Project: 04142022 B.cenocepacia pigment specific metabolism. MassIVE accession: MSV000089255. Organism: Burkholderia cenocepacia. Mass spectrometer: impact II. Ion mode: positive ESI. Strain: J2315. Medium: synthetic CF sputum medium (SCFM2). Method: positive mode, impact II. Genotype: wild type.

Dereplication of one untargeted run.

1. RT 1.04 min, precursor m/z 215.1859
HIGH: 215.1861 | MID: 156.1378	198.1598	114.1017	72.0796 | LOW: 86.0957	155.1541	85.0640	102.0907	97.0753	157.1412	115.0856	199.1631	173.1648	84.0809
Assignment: Likely formula C10H22N4O ([M+H]+, ion C10H23N4O+).
Structure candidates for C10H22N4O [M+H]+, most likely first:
0.10 CC(C)CC(=O)NCCCCNC(=N)N (in silico)
0.03 N-[4-(diaminomethylideneamino)butyl]pentanamide, CCCCC(=O)NCCCCNC(=N)N (in silico)
0.87 not listed
Peak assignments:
215.1861 C10H23N4O+ precursor
198.1598 C10H20N3O+
173.1648 C9H21N2O+
156.1378 C9H18NO+
155.1541 C9H19N2+
115.0856 C5H11N2O+
114.1017 C5H12N3+
102.0907 C5H12NO+
97.0753 C5H9N2+
86.0957 C5H12N+
85.0640 C5H9O+
72.0796 C4H10N+

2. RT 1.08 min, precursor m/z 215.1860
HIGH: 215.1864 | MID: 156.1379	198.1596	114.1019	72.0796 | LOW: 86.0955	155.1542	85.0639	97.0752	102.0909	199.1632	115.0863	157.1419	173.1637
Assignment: Likely formula C10H22N4O ([M+H]+, ion C10H23N4O+).
Structure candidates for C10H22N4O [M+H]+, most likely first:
0.10 CC(C)CC(=O)NCCCCNC(=N)N (in silico)
0.03 N-[4-(diaminomethylideneamino)butyl]pentanamide, CCCCC(=O)NCCCCNC(=N)N (in silico)
0.87 not listed
Peak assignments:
215.1864 C10H23N4O+ precursor
198.1596 C10H20N3O+
173.1637 C9H21N2O+
156.1379 C9H18NO+
155.1542 C9H19N2+
115.0863 C5H11N2O+
114.1019 C5H12N3+
102.0909 C5H12NO+
97.0752 C5H9N2+
86.0955 C5H12N+
85.0639 C5H9O+
72.0796 C4H10N+

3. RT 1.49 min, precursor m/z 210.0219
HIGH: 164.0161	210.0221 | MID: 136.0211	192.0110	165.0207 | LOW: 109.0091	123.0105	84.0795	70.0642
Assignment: Likely formula C9H7NO3S ([M+H]+, ion C9H8NO3S+).
Structure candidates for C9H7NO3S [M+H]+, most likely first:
0.09 2-(2-oxo-1,3-benzothiazol-3-yl)acetic acid, O=C(O)Cn1c(=O)sc2ccccc21
0.09 2-(2-thiophen-2-yl-1,3-oxazol-4-yl)acetic acid, O=C(O)Cc1coc(-c2cccs2)n1
0.82 not listed
Peak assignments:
210.0221 C9H8NO3S+ precursor
192.0110 C9H6NO2S+
164.0161 C8H6NOS+
136.0211 C7H6NS+

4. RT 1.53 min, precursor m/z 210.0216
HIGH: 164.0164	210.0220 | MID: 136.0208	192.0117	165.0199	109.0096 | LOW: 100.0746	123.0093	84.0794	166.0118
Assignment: Likely formula C9H7NO3S ([M+H]+, ion C9H8NO3S+).
Structure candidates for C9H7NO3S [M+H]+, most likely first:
0.09 2-(2-oxo-1,3-benzothiazol-3-yl)acetic acid, O=C(O)Cn1c(=O)sc2ccccc21
0.09 2-(2-thiophen-2-yl-1,3-oxazol-4-yl)acetic acid, O=C(O)Cc1coc(-c2cccs2)n1
0.82 not listed
Peak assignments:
210.0220 C9H8NO3S+ precursor
192.0117 C9H6NO2S+
164.0164 C8H6NOS+
136.0208 C7H6NS+
109.0096 C6H5S+

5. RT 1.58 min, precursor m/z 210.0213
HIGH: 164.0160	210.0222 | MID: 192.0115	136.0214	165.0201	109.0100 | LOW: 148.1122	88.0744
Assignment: Likely formula C9H7NO3S ([M+H]+, ion C9H8NO3S+).
Structure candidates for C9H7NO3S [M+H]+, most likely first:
0.09 2-(2-oxo-1,3-benzothiazol-3-yl)acetic acid, O=C(O)Cn1c(=O)sc2ccccc21
0.09 2-(2-thiophen-2-yl-1,3-oxazol-4-yl)acetic acid, O=C(O)Cc1coc(-c2cccs2)n1
0.82 not listed
Peak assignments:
210.0222 C9H8NO3S+ precursor
192.0115 C9H6NO2S+
164.0160 C8H6NOS+
136.0214 C7H6NS+
109.0100 C6H5S+

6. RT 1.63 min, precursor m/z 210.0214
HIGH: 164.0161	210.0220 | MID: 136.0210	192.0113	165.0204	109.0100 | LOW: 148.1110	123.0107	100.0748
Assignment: Likely formula C9H7NO3S ([M+H]+, ion C9H8NO3S+).
Structure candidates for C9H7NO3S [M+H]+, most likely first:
0.09 2-(2-oxo-1,3-benzothiazol-3-yl)acetic acid, O=C(O)Cn1c(=O)sc2ccccc21
0.09 2-(2-thiophen-2-yl-1,3-oxazol-4-yl)acetic acid, O=C(O)Cc1coc(-c2cccs2)n1
0.82 not listed
Peak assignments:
210.0220 C9H8NO3S+ precursor
192.0113 C9H6NO2S+
164.0161 C8H6NOS+
136.0210 C7H6NS+
109.0100 C6H5S+

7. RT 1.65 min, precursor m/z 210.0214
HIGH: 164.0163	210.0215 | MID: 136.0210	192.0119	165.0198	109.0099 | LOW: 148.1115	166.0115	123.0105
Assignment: Likely formula C9H7NO3S ([M+H]+, ion C9H8NO3S+).
Structure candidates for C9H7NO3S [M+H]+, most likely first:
0.09 2-(2-oxo-1,3-benzothiazol-3-yl)acetic acid, O=C(O)Cn1c(=O)sc2ccccc21
0.09 2-(2-thiophen-2-yl-1,3-oxazol-4-yl)acetic acid, O=C(O)Cc1coc(-c2cccs2)n1
0.82 not listed
Peak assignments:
210.0215 C9H8NO3S+ precursor
192.0119 C9H6NO2S+
164.0163 C8H6NOS+
136.0210 C7H6NS+
109.0099 C6H5S+

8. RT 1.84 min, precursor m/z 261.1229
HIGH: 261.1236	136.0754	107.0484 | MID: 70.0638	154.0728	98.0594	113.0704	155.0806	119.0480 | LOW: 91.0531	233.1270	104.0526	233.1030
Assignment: cyclo(tyrosyl-prolyl), C14H16N2O3, [M+H]+, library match (level 2). SMILES O=C1C(Cc2ccc(O)cc2)N=C(O)C2CCCN12. Belongs to Carboxylic acids and derivatives.
Peak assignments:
261.1236 C14H17N2O3+ precursor
233.1270 C13H17N2O2+
155.0806 C7H11N2O2+
154.0728 C7H10N2O2+•
136.0754 C8H10NO+ tyrosine immonium
119.0480 C8H7O+
113.0704 C5H9N2O+
107.0484 C7H7O+ hydroxybenzyl
98.0594 C5H8NO+

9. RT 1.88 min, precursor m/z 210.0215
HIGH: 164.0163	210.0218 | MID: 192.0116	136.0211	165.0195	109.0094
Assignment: Likely formula C9H7NO3S ([M+H]+, ion C9H8NO3S+).
Structure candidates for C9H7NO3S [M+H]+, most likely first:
0.09 2-(2-oxo-1,3-benzothiazol-3-yl)acetic acid, O=C(O)Cn1c(=O)sc2ccccc21
0.09 2-(2-thiophen-2-yl-1,3-oxazol-4-yl)acetic acid, O=C(O)Cc1coc(-c2cccs2)n1
0.82 not listed
Peak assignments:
210.0218 C9H8NO3S+ precursor
192.0116 C9H6NO2S+
164.0163 C8H6NOS+
136.0211 C7H6NS+
109.0094 C6H5S+

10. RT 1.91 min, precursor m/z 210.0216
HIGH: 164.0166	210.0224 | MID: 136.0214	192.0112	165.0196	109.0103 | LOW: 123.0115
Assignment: Likely formula C9H7NO3S ([M+H]+, ion C9H8NO3S+).
Structure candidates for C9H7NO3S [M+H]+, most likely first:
0.09 2-(2-oxo-1,3-benzothiazol-3-yl)acetic acid, O=C(O)Cn1c(=O)sc2ccccc21
0.09 2-(2-thiophen-2-yl-1,3-oxazol-4-yl)acetic acid, O=C(O)Cc1coc(-c2cccs2)n1
0.82 not listed
Peak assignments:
210.0224 C9H8NO3S+ precursor
192.0112 C9H6NO2S+
164.0166 C8H6NOS+
136.0214 C7H6NS+
109.0103 C6H5S+

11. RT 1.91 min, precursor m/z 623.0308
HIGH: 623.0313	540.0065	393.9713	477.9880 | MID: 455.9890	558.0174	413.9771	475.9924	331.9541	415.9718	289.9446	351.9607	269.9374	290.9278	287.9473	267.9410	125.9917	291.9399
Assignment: Unknown.

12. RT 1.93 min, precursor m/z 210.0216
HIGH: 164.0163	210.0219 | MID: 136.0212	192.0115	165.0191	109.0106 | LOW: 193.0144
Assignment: Likely formula C9H7NO3S ([M+H]+, ion C9H8NO3S+).
Structure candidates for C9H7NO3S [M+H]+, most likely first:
0.09 2-(2-oxo-1,3-benzothiazol-3-yl)acetic acid, O=C(O)Cn1c(=O)sc2ccccc21
0.09 2-(2-thiophen-2-yl-1,3-oxazol-4-yl)acetic acid, O=C(O)Cc1coc(-c2cccs2)n1
0.82 not listed
Peak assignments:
210.0219 C9H8NO3S+ precursor
192.0115 C9H6NO2S+
164.0163 C8H6NOS+
136.0212 C7H6NS+
109.0106 C6H5S+

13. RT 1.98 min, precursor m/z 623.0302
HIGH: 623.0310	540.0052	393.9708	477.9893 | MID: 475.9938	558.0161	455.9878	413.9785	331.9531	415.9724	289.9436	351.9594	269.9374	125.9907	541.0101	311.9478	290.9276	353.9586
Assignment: Unknown.

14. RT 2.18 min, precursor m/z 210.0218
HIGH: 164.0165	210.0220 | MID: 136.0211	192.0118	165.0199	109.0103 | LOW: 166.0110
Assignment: Likely formula C9H7NO3S ([M+H]+, ion C9H8NO3S+).
Structure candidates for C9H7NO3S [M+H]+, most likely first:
0.09 2-(2-oxo-1,3-benzothiazol-3-yl)acetic acid, O=C(O)Cn1c(=O)sc2ccccc21
0.09 2-(2-thiophen-2-yl-1,3-oxazol-4-yl)acetic acid, O=C(O)Cc1coc(-c2cccs2)n1
0.82 not listed
Peak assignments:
210.0220 C9H8NO3S+ precursor
192.0118 C9H6NO2S+
164.0165 C8H6NOS+
136.0211 C7H6NS+
109.0103 C6H5S+

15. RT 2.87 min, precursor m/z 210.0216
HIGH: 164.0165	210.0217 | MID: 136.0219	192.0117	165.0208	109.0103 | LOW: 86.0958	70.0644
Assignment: Likely formula C9H7NO3S ([M+H]+, ion C9H8NO3S+).
Structure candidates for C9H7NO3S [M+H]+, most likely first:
0.09 2-(2-oxo-1,3-benzothiazol-3-yl)acetic acid, O=C(O)Cn1c(=O)sc2ccccc21
0.09 2-(2-thiophen-2-yl-1,3-oxazol-4-yl)acetic acid, O=C(O)Cc1coc(-c2cccs2)n1
0.82 not listed
Peak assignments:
210.0217 C9H8NO3S+ precursor
192.0117 C9H6NO2S+
164.0165 C8H6NOS+
136.0219 C7H6NS+
109.0103 C6H5S+

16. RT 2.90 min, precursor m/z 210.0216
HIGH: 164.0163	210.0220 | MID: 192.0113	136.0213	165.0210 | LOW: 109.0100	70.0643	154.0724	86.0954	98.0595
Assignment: Likely formula C9H7NO3S ([M+H]+, ion C9H8NO3S+).
Structure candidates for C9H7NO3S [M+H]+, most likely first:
0.09 2-(2-oxo-1,3-benzothiazol-3-yl)acetic acid, O=C(O)Cn1c(=O)sc2ccccc21
0.09 2-(2-thiophen-2-yl-1,3-oxazol-4-yl)acetic acid, O=C(O)Cc1coc(-c2cccs2)n1
0.82 not listed
Peak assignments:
210.0220 C9H8NO3S+ precursor
192.0113 C9H6NO2S+
164.0163 C8H6NOS+
136.0213 C7H6NS+
109.0100 C6H5S+

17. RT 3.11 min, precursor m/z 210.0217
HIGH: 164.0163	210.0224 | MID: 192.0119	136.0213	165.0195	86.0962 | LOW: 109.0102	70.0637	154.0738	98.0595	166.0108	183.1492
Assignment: Likely formula C9H7NO3S ([M+H]+, ion C9H8NO3S+).
Structure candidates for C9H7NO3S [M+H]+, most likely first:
0.09 2-(2-oxo-1,3-benzothiazol-3-yl)acetic acid, O=C(O)Cn1c(=O)sc2ccccc21
0.09 2-(2-thiophen-2-yl-1,3-oxazol-4-yl)acetic acid, O=C(O)Cc1coc(-c2cccs2)n1
0.82 not listed
Peak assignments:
210.0224 C9H8NO3S+ precursor
192.0119 C9H6NO2S+
164.0163 C8H6NOS+
136.0213 C7H6NS+
109.0102 C6H5S+

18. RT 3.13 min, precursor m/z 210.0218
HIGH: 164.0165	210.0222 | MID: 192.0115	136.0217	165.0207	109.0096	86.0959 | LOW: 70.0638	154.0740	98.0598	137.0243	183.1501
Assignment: Likely formula C9H7NO3S ([M+H]+, ion C9H8NO3S+).
Structure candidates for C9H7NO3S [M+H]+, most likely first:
0.09 2-(2-oxo-1,3-benzothiazol-3-yl)acetic acid, O=C(O)Cn1c(=O)sc2ccccc21
0.09 2-(2-thiophen-2-yl-1,3-oxazol-4-yl)acetic acid, O=C(O)Cc1coc(-c2cccs2)n1
0.82 not listed
Peak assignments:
210.0222 C9H8NO3S+ precursor
192.0115 C9H6NO2S+
164.0165 C8H6NOS+
136.0217 C7H6NS+
109.0096 C6H5S+

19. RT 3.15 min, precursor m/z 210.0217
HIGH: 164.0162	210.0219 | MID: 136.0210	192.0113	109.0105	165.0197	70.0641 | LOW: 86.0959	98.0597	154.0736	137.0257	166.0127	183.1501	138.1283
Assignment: Likely formula C9H7NO3S ([M+H]+, ion C9H8NO3S+).
Structure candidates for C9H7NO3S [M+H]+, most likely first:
0.09 2-(2-oxo-1,3-benzothiazol-3-yl)acetic acid, O=C(O)Cn1c(=O)sc2ccccc21
0.09 2-(2-thiophen-2-yl-1,3-oxazol-4-yl)acetic acid, O=C(O)Cc1coc(-c2cccs2)n1
0.82 not listed
Peak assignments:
210.0219 C9H8NO3S+ precursor
192.0113 C9H6NO2S+
164.0162 C8H6NOS+
136.0210 C7H6NS+
109.0105 C6H5S+

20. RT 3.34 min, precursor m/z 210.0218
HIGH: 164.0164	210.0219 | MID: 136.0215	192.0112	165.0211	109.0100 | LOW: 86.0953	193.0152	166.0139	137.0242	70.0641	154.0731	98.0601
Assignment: Likely formula C9H7NO3S ([M+H]+, ion C9H8NO3S+).
Structure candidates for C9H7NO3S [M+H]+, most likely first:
0.09 2-(2-oxo-1,3-benzothiazol-3-yl)acetic acid, O=C(O)Cn1c(=O)sc2ccccc21
0.09 2-(2-thiophen-2-yl-1,3-oxazol-4-yl)acetic acid, O=C(O)Cc1coc(-c2cccs2)n1
0.82 not listed
Peak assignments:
210.0219 C9H8NO3S+ precursor
192.0112 C9H6NO2S+
164.0164 C8H6NOS+
136.0215 C7H6NS+
109.0100 C6H5S+

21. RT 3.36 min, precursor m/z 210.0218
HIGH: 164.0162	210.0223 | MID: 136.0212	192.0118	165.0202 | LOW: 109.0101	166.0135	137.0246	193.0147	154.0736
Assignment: Likely formula C9H7NO3S ([M+H]+, ion C9H8NO3S+).
Structure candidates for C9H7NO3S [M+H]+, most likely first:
0.09 2-(2-oxo-1,3-benzothiazol-3-yl)acetic acid, O=C(O)Cn1c(=O)sc2ccccc21
0.09 2-(2-thiophen-2-yl-1,3-oxazol-4-yl)acetic acid, O=C(O)Cc1coc(-c2cccs2)n1
0.82 not listed
Peak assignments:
210.0223 C9H8NO3S+ precursor
192.0118 C9H6NO2S+
164.0162 C8H6NOS+
136.0212 C7H6NS+
109.0101 C6H5S+

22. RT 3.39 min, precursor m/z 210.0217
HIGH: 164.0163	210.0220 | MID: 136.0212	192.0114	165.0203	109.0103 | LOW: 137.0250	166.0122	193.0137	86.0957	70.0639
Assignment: Likely formula C9H7NO3S ([M+H]+, ion C9H8NO3S+).
Structure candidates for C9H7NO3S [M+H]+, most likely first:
0.09 2-(2-oxo-1,3-benzothiazol-3-yl)acetic acid, O=C(O)Cn1c(=O)sc2ccccc21
0.09 2-(2-thiophen-2-yl-1,3-oxazol-4-yl)acetic acid, O=C(O)Cc1coc(-c2cccs2)n1
0.82 not listed
Peak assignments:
210.0220 C9H8NO3S+ precursor
192.0114 C9H6NO2S+
164.0163 C8H6NOS+
136.0212 C7H6NS+
109.0103 C6H5S+

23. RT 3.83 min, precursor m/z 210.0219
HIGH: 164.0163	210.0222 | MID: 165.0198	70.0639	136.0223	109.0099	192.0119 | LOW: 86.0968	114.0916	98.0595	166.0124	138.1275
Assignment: Likely formula C9H7NO3S ([M+H]+, ion C9H8NO3S+).
Structure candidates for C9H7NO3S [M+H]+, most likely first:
0.09 2-(2-oxo-1,3-benzothiazol-3-yl)acetic acid, O=C(O)Cn1c(=O)sc2ccccc21
0.09 2-(2-thiophen-2-yl-1,3-oxazol-4-yl)acetic acid, O=C(O)Cc1coc(-c2cccs2)n1
0.82 not listed
Peak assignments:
210.0222 C9H8NO3S+ precursor
192.0119 C9H6NO2S+
164.0163 C8H6NOS+
109.0099 C6H5S+

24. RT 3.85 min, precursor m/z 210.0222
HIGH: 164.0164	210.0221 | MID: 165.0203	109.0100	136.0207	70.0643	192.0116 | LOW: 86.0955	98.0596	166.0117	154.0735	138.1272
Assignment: Likely formula C9H7NO3S ([M+H]+, ion C9H8NO3S+).
Structure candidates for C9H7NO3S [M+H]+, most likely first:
0.09 2-(2-oxo-1,3-benzothiazol-3-yl)acetic acid, O=C(O)Cn1c(=O)sc2ccccc21
0.09 2-(2-thiophen-2-yl-1,3-oxazol-4-yl)acetic acid, O=C(O)Cc1coc(-c2cccs2)n1
0.82 not listed
Peak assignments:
210.0221 C9H8NO3S+ precursor
192.0116 C9H6NO2S+
164.0164 C8H6NOS+
136.0207 C7H6NS+
109.0100 C6H5S+

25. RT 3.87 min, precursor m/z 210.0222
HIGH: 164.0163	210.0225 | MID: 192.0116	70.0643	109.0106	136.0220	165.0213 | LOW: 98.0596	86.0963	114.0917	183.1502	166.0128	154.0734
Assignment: Likely formula C9H7NO3S ([M+H]+, ion C9H8NO3S+).
Structure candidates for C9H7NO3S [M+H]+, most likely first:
0.09 2-(2-oxo-1,3-benzothiazol-3-yl)acetic acid, O=C(O)Cn1c(=O)sc2ccccc21
0.09 2-(2-thiophen-2-yl-1,3-oxazol-4-yl)acetic acid, O=C(O)Cc1coc(-c2cccs2)n1
0.82 not listed
Peak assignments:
210.0225 C9H8NO3S+ precursor
192.0116 C9H6NO2S+
164.0163 C8H6NOS+
136.0220 C7H6NS+
109.0106 C6H5S+

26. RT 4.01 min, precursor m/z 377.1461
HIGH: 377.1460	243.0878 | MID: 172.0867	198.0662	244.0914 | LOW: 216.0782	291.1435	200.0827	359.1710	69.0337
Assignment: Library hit: Riboflavin; C17H20N4O6; [M+H]+; Cc1cc2nc3c(=O)[nH]c(=O)nc-3n(CC(O)C(O)C(O)CO)c2cc1C. Belongs to Pteridines and derivatives.
Peak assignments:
377.1460 C17H21N4O6+ precursor
243.0878 C12H11N4O2+
216.0782 C13H12O3+•
200.0827 C13H12O2+•
198.0662 C11H8N3O+
172.0867 C10H10N3+
69.0337 C4H5O+

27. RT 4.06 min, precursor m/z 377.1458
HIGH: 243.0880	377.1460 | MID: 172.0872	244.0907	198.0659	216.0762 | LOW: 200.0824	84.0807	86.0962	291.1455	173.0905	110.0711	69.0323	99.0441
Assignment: C17H20N4O6, seen as [M+H]+. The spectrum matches Riboflavin, Cc1cc2nc3c(=O)[nH]c(=O)nc-3n(CC(O)C(O)C(O)CO)c2cc1C (MSI level 2). Belongs to Pteridines and derivatives.
Peak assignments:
377.1460 C17H21N4O6+ precursor
216.0762 C11H10N3O2+
198.0659 C11H8N3O+
172.0872 C10H10N3+
99.0441 C5H7O2+

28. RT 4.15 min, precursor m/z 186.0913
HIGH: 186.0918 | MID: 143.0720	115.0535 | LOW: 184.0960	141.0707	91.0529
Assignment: Likely formula C12H11NO ([M+H]+, ion C12H12NO+).
Peak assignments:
186.0918 C12H12NO+ precursor
143.0720 C10H9N+•
115.0535 C9H7+
91.0529 C7H7+

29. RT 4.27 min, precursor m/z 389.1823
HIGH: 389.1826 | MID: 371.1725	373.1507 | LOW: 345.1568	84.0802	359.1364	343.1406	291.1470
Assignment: Best formula C22H23F3N2O as [M+H]+; not identified further.
Peak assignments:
389.1826 C22H24F3N2O+ precursor
373.1507 C21H20F3N2O+
371.1725 C22H22F3N2+
359.1364 C20H18F3N2O+
345.1568 C20H20F3N2+
343.1406 C20H18F3N2+
291.1470 C19H19N2O+
84.0802 C5H10N+
